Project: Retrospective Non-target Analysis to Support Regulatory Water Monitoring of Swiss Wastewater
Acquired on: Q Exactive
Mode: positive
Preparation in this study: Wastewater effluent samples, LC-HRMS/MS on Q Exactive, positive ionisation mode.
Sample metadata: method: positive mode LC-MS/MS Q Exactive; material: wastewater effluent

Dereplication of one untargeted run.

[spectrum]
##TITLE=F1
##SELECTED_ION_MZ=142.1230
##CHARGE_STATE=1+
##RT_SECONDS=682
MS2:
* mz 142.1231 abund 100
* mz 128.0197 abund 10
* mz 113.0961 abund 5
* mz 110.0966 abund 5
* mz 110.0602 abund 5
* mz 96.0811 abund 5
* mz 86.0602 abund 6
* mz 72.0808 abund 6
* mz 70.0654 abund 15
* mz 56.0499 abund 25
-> Ion formula C8H16NO+; adduct and structure open.
Peak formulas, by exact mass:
- 56.0499: C3H6N+ (C5H10O lost)
- 70.0654: C4H8N+ (C4H8O lost)
- 72.0808: C4H10N+ (C4H6O lost)
- 86.0602: C4H8NO+ (C4H8 lost)
- 96.0811: C6H10N+ (C2H6O lost)
- 110.0966: C7H12N+ (CH4O lost)
- 113.0961: C7H13O+ (CH3N lost)
- 142.1231: C8H16NO+ precursor

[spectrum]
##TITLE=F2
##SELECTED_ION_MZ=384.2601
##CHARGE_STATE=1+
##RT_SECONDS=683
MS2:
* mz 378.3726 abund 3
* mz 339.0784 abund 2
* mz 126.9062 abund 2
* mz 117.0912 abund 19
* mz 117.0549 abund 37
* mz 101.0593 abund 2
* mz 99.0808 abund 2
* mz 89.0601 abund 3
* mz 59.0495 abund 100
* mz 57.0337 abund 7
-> C17H38NO8+; most likely C17H34O8 as [M+NH4]+. No structure assigned.
Peak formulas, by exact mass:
- 57.0337: C3H5O+
- 59.0495: C3H7O+
- 117.0549: C5H9O3+
- 117.0912: C6H13O2+

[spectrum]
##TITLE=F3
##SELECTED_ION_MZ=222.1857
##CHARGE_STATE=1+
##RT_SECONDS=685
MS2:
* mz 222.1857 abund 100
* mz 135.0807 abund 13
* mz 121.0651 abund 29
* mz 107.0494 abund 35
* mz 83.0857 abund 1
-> Ion formula C14H24NO+; adduct and structure open.
Peak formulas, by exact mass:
- 107.0494: C7H7O+ (C7H17N lost)
- 121.0651: C8H9O+ (C6H15N lost)
- 135.0807: C9H11O+ (C5H13N lost)
- 222.1857: C14H24NO+ precursor

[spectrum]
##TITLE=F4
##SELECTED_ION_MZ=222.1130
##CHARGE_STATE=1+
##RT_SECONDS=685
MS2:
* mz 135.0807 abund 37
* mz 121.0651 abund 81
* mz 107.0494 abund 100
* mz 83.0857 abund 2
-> Ion formula C12H16NO3+; adduct and structure open.
Peak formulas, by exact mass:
- 107.0494: C7H7O+ (C5H9NO2 lost)
- 121.0651: C8H9O+ (C4H7NO2 lost)
- 135.0807: C9H11O+ (C3H5NO2 lost)

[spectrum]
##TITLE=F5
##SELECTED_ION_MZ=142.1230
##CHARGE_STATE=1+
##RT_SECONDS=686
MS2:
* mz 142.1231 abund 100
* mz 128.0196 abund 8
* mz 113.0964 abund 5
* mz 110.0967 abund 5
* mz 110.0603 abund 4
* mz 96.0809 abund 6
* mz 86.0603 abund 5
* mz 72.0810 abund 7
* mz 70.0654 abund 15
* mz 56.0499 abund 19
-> Ion formula C8H16NO+; adduct and structure open.
Peak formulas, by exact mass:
- 56.0499: C3H6N+ (C5H10O lost)
- 70.0654: C4H8N+ (C4H8O lost)
- 72.0810: C4H10N+ (C4H6O lost)
- 86.0603: C4H8NO+ (C4H8 lost)
- 96.0809: C6H10N+ (C2H6O lost)
- 110.0967: C7H12N+ (CH4O lost)
- 113.0964: C7H13O+ (CH3N lost)
- 142.1231: C8H16NO+ precursor

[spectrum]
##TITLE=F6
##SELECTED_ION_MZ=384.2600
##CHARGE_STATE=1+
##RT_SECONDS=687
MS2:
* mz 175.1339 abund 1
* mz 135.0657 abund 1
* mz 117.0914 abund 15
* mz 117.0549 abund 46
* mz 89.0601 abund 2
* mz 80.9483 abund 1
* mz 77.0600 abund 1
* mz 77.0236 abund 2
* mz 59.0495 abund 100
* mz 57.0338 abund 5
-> C17H38NO8+; most likely C17H34O8 as [M+NH4]+. No structure assigned.
Peak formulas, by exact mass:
- 57.0338: C3H5O+
- 59.0495: C3H7O+
- 117.0549: C5H9O3+
- 117.0914: C6H13O2+

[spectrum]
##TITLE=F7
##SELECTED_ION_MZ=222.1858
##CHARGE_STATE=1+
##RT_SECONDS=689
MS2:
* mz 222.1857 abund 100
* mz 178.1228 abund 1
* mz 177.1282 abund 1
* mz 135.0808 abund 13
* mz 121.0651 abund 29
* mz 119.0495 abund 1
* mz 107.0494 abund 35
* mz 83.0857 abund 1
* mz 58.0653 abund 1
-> Ion formula C14H24NO+; adduct and structure open.
Peak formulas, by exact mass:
- 107.0494: C7H7O+ (C7H17N lost)
- 121.0651: C8H9O+ (C6H15N lost)
- 135.0808: C9H11O+ (C5H13N lost)
- 222.1857: C14H24NO+ precursor

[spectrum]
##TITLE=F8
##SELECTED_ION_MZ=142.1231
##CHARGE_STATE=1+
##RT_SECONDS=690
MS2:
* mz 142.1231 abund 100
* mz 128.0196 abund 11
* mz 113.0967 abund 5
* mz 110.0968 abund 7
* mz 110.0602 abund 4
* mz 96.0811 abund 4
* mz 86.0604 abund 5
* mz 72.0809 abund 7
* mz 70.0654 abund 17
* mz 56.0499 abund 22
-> Ion formula C8H16NO+; adduct and structure open.
Peak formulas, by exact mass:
- 56.0499: C3H6N+ (C5H10O lost)
- 70.0654: C4H8N+ (C4H8O lost)
- 72.0809: C4H10N+ (C4H6O lost)
- 86.0604: C4H8NO+ (C4H8 lost)
- 96.0811: C6H10N+ (C2H6O lost)
- 110.0968: C7H12N+ (CH4O lost)
- 113.0967: C7H13O+ (CH3N lost)
- 142.1231: C8H16NO+ precursor

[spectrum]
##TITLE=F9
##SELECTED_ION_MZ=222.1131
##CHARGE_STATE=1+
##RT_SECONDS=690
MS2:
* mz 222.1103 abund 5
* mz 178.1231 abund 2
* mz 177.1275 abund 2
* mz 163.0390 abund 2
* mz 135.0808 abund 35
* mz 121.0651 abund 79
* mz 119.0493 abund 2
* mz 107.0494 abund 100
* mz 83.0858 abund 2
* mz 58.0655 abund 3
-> Ion formula C12H16NO3+; adduct and structure open.
Peak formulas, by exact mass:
- 107.0494: C7H7O+ (C5H9NO2 lost)
- 121.0651: C8H9O+ (C4H7NO2 lost)
- 135.0808: C9H11O+ (C3H5NO2 lost)

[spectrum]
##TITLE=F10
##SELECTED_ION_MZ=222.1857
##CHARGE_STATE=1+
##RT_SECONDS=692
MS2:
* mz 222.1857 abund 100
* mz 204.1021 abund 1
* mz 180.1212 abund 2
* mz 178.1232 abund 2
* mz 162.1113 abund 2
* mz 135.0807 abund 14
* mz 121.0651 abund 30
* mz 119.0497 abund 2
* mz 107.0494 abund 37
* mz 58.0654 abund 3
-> Ion formula C14H24NO+; adduct and structure open. Class: Benzene and substituted derivatives.
Peak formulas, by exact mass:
- 58.0654: C3H8N+ (C11H16O lost)
- 107.0494: C7H7O+ (C7H17N lost)
- 119.0497: C8H7O+ (C6H17N lost)
- 121.0651: C8H9O+ (C6H15N lost)
- 135.0807: C9H11O+ (C5H13N lost)
- 178.1232: C11H16NO+ (C3H8 lost)
- 222.1857: C14H24NO+ precursor

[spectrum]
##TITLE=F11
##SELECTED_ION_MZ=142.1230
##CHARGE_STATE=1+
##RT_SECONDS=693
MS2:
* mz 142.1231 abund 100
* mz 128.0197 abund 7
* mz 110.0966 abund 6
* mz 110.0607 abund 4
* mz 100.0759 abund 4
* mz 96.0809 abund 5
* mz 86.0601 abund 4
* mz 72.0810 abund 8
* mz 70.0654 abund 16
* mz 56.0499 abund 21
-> Ion formula C8H16NO+; adduct and structure open.
Peak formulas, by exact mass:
- 56.0499: C3H6N+ (C5H10O lost)
- 70.0654: C4H8N+ (C4H8O lost)
- 72.0810: C4H10N+ (C4H6O lost)
- 86.0601: C4H8NO+ (C4H8 lost)
- 96.0809: C6H10N+ (C2H6O lost)
- 100.0759: C5H10NO+ (C3H6 lost)
- 110.0966: C7H12N+ (CH4O lost)
- 142.1231: C8H16NO+ precursor

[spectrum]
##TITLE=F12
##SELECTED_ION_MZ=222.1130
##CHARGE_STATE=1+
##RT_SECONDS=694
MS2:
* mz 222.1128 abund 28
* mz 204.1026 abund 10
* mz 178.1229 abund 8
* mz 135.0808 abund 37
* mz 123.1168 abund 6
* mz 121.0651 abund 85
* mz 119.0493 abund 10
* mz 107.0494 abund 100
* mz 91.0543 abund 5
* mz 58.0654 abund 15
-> C12H16NO3+; most likely C12H15NO3 as [M+H]+. No structure assigned.
Peak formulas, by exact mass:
- 58.0654: C3H8N+ (C9H8O3 lost)
- 91.0543: C7H7+ (C5H9NO3 lost)
- 107.0494: C7H7O+ (C5H9NO2 lost)
- 119.0493: C8H7O+ (C4H9NO2 lost)
- 121.0651: C8H9O+ (C4H7NO2 lost)
- 123.1168: C9H15+ (C3HNO3 lost)
- 135.0808: C9H11O+ (C3H5NO2 lost)
- 178.1229: C11H16NO+ (CO2 lost)
- 204.1026: C12H14NO2+ (H2O lost)
- 222.1128: C12H16NO3+ precursor

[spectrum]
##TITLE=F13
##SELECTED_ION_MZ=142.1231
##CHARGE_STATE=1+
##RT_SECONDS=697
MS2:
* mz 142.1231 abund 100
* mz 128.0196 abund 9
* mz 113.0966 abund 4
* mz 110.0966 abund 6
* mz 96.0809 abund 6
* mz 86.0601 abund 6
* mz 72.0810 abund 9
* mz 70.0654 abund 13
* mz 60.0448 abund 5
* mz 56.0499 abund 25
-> Ion formula C8H16NO+; adduct and structure open.
Peak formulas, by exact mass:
- 56.0499: C3H6N+ (C5H10O lost)
- 60.0448: C2H6NO+ (C6H10 lost)
- 70.0654: C4H8N+ (C4H8O lost)
- 72.0810: C4H10N+ (C4H6O lost)
- 86.0601: C4H8NO+ (C4H8 lost)
- 96.0809: C6H10N+ (C2H6O lost)
- 110.0966: C7H12N+ (CH4O lost)
- 113.0966: C7H13O+ (CH3N lost)
- 142.1231: C8H16NO+ precursor

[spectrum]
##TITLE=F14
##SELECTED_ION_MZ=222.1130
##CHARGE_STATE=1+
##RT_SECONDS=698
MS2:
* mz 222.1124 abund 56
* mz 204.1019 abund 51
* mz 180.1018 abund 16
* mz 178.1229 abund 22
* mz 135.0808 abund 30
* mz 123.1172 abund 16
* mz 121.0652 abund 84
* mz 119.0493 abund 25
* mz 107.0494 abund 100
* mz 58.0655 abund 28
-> C12H16NO3+; most likely C12H15NO3 as [M+H]+. No structure assigned.
Peak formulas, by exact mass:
- 58.0655: C3H8N+ (C9H8O3 lost)
- 107.0494: C7H7O+ (C5H9NO2 lost)
- 119.0493: C8H7O+ (C4H9NO2 lost)
- 121.0652: C8H9O+ (C4H7NO2 lost)
- 123.1172: C9H15+ (C3HNO3 lost)
- 135.0808: C9H11O+ (C3H5NO2 lost)
- 178.1229: C11H16NO+ (CO2 lost)
- 180.1018: C10H14NO2+ (C2H2O lost)
- 204.1019: C12H14NO2+ (H2O lost)
- 222.1124: C12H16NO3+ precursor

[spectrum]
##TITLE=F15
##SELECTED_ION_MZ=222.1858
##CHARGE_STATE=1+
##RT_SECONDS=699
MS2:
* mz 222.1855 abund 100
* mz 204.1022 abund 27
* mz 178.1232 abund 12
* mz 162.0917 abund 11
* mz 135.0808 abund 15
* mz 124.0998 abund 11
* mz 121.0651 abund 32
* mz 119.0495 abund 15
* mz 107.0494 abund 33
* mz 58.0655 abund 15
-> C14H24NO+; most likely C14H23NO as [M+H]+. No structure assigned.
Peak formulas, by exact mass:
- 58.0655: C3H8N+ (C11H16O lost)
- 107.0494: C7H7O+ (C7H17N lost)
- 119.0495: C8H7O+ (C6H17N lost)
- 121.0651: C8H9O+ (C6H15N lost)
- 135.0808: C9H11O+ (C5H13N lost)
- 178.1232: C11H16NO+ (C3H8 lost)
- 222.1855: C14H24NO+ precursor

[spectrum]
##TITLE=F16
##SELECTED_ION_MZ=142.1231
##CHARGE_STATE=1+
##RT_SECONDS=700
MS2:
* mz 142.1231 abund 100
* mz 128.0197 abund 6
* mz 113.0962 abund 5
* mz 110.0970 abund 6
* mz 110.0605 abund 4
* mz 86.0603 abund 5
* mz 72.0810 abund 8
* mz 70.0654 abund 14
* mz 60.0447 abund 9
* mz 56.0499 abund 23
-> Ion formula C8H16NO+; adduct and structure open.
Peak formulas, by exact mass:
- 56.0499: C3H6N+ (C5H10O lost)
- 60.0447: C2H6NO+ (C6H10 lost)
- 70.0654: C4H8N+ (C4H8O lost)
- 72.0810: C4H10N+ (C4H6O lost)
- 86.0603: C4H8NO+ (C4H8 lost)
- 110.0970: C7H12N+ (CH4O lost)
- 113.0962: C7H13O+ (CH3N lost)
- 142.1231: C8H16NO+ precursor

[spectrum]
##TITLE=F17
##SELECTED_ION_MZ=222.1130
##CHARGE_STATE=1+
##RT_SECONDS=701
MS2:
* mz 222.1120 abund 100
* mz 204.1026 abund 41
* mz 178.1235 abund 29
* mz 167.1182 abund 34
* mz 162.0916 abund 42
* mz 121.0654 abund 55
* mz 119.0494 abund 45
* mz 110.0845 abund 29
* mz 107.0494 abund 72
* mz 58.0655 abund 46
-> Ion formula C12H16NO3+; adduct and structure open.
Peak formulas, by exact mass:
- 58.0655: C3H8N+ (C9H8O3 lost)
- 107.0494: C7H7O+ (C5H9NO2 lost)
- 119.0494: C8H7O+ (C4H9NO2 lost)
- 121.0654: C8H9O+ (C4H7NO2 lost)
- 162.0916: C10H12NO+ (C2H4O2 lost)
- 178.1235: C11H16NO+ (CO2 lost)
- 204.1026: C12H14NO2+ (H2O lost)
- 222.1120: C12H16NO3+ precursor

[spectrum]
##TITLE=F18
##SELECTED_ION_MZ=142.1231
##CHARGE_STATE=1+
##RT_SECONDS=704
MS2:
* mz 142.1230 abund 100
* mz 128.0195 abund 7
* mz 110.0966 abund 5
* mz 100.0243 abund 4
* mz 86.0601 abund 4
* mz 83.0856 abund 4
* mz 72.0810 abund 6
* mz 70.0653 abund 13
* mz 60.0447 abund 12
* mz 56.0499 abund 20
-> Ion formula C8H16NO+; adduct and structure open.
Peak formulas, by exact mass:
- 56.0499: C3H6N+ (C5H10O lost)
- 60.0447: C2H6NO+ (C6H10 lost)
- 70.0653: C4H8N+ (C4H8O lost)
- 72.0810: C4H10N+ (C4H6O lost)
- 83.0856: C6H11+ (C2H5NO lost)
- 86.0601: C4H8NO+ (C4H8 lost)
- 110.0966: C7H12N+ (CH4O lost)
- 142.1230: C8H16NO+ precursor

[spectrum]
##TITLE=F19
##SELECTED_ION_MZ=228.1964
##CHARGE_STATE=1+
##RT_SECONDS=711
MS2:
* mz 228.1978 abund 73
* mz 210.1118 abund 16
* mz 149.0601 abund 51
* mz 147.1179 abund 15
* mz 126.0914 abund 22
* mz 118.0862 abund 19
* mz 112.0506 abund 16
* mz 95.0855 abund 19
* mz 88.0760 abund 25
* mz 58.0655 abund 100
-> Ion formula C13H26NO2+; adduct and structure open.
Peak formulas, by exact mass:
- 58.0655: C3H8N+ (C10H18O2 lost)
- 88.0760: C4H10NO+ (C9H16O lost)
- 95.0855: C7H11+ (C6H15NO2 lost)
- 118.0862: C5H12NO2+ (C8H14 lost)
- 126.0914: C7H12NO+ (C6H14O lost)
- 147.1179: C11H15+ (C2H11NO2 lost)
- 228.1978: C13H26NO2+ precursor

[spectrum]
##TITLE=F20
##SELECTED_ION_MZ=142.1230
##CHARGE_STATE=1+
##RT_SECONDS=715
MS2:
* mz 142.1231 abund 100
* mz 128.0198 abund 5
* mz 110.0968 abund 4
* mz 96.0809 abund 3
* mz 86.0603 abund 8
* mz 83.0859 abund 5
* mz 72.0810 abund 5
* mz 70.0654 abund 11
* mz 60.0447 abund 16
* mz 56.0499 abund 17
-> Ion formula C8H16NO+; adduct and structure open.
Peak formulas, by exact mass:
- 56.0499: C3H6N+ (C5H10O lost)
- 60.0447: C2H6NO+ (C6H10 lost)
- 70.0654: C4H8N+ (C4H8O lost)
- 72.0810: C4H10N+ (C4H6O lost)
- 83.0859: C6H11+ (C2H5NO lost)
- 86.0603: C4H8NO+ (C4H8 lost)
- 96.0809: C6H10N+ (C2H6O lost)
- 110.0968: C7H12N+ (CH4O lost)
- 142.1231: C8H16NO+ precursor

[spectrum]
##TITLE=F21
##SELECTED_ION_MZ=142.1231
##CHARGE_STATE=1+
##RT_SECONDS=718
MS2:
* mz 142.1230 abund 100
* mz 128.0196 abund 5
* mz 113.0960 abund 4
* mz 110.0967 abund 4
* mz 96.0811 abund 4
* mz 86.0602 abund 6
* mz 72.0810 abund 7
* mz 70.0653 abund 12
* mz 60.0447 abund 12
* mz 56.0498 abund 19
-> Ion formula C8H16NO+; adduct and structure open.
Peak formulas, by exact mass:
- 56.0498: C3H6N+ (C5H10O lost)
- 60.0447: C2H6NO+ (C6H10 lost)
- 70.0653: C4H8N+ (C4H8O lost)
- 72.0810: C4H10N+ (C4H6O lost)
- 86.0602: C4H8NO+ (C4H8 lost)
- 96.0811: C6H10N+ (C2H6O lost)
- 110.0967: C7H12N+ (CH4O lost)
- 113.0960: C7H13O+ (CH3N lost)
- 142.1230: C8H16NO+ precursor

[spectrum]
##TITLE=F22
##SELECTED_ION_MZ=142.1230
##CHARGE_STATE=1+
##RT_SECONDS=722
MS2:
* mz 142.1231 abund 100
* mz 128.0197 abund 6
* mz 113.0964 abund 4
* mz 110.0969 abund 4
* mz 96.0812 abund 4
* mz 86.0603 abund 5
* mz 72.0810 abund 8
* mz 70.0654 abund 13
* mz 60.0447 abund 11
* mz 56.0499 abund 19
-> Ion formula C8H16NO+; adduct and structure open.
Peak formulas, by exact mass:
- 56.0499: C3H6N+ (C5H10O lost)
- 60.0447: C2H6NO+ (C6H10 lost)
- 70.0654: C4H8N+ (C4H8O lost)
- 72.0810: C4H10N+ (C4H6O lost)
- 86.0603: C4H8NO+ (C4H8 lost)
- 96.0812: C6H10N+ (C2H6O lost)
- 110.0969: C7H12N+ (CH4O lost)
- 113.0964: C7H13O+ (CH3N lost)
- 142.1231: C8H16NO+ precursor

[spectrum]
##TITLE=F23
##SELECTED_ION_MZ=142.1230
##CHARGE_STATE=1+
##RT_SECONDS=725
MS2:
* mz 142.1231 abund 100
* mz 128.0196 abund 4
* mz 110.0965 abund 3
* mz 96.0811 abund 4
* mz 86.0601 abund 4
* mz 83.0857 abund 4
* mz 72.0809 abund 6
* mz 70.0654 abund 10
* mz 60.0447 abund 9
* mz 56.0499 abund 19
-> Ion formula C8H16NO+; adduct and structure open.
Peak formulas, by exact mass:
- 56.0499: C3H6N+ (C5H10O lost)
- 60.0447: C2H6NO+ (C6H10 lost)
- 70.0654: C4H8N+ (C4H8O lost)
- 72.0809: C4H10N+ (C4H6O lost)
- 83.0857: C6H11+ (C2H5NO lost)
- 86.0601: C4H8NO+ (C4H8 lost)
- 96.0811: C6H10N+ (C2H6O lost)
- 110.0965: C7H12N+ (CH4O lost)
- 142.1231: C8H16NO+ precursor

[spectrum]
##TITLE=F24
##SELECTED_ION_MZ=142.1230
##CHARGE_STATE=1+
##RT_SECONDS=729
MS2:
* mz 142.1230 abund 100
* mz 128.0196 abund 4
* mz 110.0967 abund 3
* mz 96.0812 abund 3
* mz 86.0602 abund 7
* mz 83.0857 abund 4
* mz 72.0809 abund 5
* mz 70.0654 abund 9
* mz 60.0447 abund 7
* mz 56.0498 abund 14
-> Ion formula C8H16NO+; adduct and structure open.
Peak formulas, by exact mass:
- 56.0498: C3H6N+ (C5H10O lost)
- 60.0447: C2H6NO+ (C6H10 lost)
- 70.0654: C4H8N+ (C4H8O lost)
- 72.0809: C4H10N+ (C4H6O lost)
- 83.0857: C6H11+ (C2H5NO lost)
- 86.0602: C4H8NO+ (C4H8 lost)
- 96.0812: C6H10N+ (C2H6O lost)
- 110.0967: C7H12N+ (CH4O lost)
- 142.1230: C8H16NO+ precursor

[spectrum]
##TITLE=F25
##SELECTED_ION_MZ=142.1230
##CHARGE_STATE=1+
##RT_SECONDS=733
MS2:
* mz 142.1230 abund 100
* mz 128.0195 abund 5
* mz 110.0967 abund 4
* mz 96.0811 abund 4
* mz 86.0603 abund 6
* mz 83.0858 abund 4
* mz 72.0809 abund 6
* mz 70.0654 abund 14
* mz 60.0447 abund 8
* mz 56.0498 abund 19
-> Ion formula C8H16NO+; adduct and structure open.
Peak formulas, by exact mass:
- 56.0498: C3H6N+ (C5H10O lost)
- 60.0447: C2H6NO+ (C6H10 lost)
- 70.0654: C4H8N+ (C4H8O lost)
- 72.0809: C4H10N+ (C4H6O lost)
- 83.0858: C6H11+ (C2H5NO lost)
- 86.0603: C4H8NO+ (C4H8 lost)
- 96.0811: C6H10N+ (C2H6O lost)
- 110.0967: C7H12N+ (CH4O lost)
- 142.1230: C8H16NO+ precursor

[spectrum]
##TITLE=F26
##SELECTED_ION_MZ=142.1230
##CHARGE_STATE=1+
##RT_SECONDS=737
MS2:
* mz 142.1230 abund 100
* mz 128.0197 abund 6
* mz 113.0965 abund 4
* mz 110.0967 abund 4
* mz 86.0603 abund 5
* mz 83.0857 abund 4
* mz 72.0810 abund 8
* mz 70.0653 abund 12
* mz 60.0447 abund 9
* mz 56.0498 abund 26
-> Ion formula C8H16NO+; adduct and structure open.
Peak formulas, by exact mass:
- 56.0498: C3H6N+ (C5H10O lost)
- 60.0447: C2H6NO+ (C6H10 lost)
- 70.0653: C4H8N+ (C4H8O lost)
- 72.0810: C4H10N+ (C4H6O lost)
- 83.0857: C6H11+ (C2H5NO lost)
- 86.0603: C4H8NO+ (C4H8 lost)
- 110.0967: C7H12N+ (CH4O lost)
- 113.0965: C7H13O+ (CH3N lost)
- 142.1230: C8H16NO+ precursor

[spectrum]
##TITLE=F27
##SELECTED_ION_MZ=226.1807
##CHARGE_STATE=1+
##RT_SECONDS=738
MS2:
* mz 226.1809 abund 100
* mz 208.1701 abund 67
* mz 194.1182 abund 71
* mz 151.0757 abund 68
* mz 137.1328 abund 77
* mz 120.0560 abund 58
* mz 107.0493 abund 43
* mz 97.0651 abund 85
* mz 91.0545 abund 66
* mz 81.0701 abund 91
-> Ion formula C13H24NO2+; adduct and structure open.
Peak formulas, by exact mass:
- 81.0701: C6H9+ (C7H15NO2 lost)
- 91.0545: C7H7+ (C6H17NO2 lost)
- 97.0651: C6H9O+ (C7H15NO lost)
- 107.0493: C7H7O+ (C6H17NO lost)
- 137.1328: C10H17+ (C3H7NO2 lost)
- 208.1701: C13H22NO+ (H2O lost)
- 226.1809: C13H24NO2+ precursor

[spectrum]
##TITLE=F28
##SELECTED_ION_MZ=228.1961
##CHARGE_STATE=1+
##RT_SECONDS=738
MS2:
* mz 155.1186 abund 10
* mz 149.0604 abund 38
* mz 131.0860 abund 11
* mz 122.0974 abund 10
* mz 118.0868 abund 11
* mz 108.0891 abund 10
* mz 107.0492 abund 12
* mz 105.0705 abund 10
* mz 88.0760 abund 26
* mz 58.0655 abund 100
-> Ion formula C13H26NO2+; adduct and structure open.
Peak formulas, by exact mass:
- 58.0655: C3H8N+ (C10H18O2 lost)
- 88.0760: C4H10NO+ (C9H16O lost)
- 105.0705: C8H9+ (C5H17NO2 lost)
- 107.0492: C7H7O+ (C6H19NO lost)
- 118.0868: C5H12NO2+ (C8H14 lost)
- 122.0974: C8H12N+ (C5H14O2 lost)

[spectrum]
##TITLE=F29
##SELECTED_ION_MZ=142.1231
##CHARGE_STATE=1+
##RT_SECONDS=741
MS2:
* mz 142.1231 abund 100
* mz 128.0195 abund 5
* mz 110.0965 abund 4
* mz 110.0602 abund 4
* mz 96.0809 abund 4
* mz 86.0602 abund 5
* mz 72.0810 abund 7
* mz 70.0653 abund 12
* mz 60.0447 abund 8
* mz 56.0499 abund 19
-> Ion formula C8H16NO+; adduct and structure open.
Peak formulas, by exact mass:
- 56.0499: C3H6N+ (C5H10O lost)
- 60.0447: C2H6NO+ (C6H10 lost)
- 70.0653: C4H8N+ (C4H8O lost)
- 72.0810: C4H10N+ (C4H6O lost)
- 86.0602: C4H8NO+ (C4H8 lost)
- 96.0809: C6H10N+ (C2H6O lost)
- 110.0965: C7H12N+ (CH4O lost)
- 142.1231: C8H16NO+ precursor

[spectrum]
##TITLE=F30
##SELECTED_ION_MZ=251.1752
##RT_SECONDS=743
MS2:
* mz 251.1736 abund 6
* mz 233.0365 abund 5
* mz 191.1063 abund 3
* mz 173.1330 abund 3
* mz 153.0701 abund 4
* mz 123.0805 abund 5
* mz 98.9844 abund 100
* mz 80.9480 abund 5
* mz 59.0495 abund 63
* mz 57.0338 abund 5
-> No annotation.
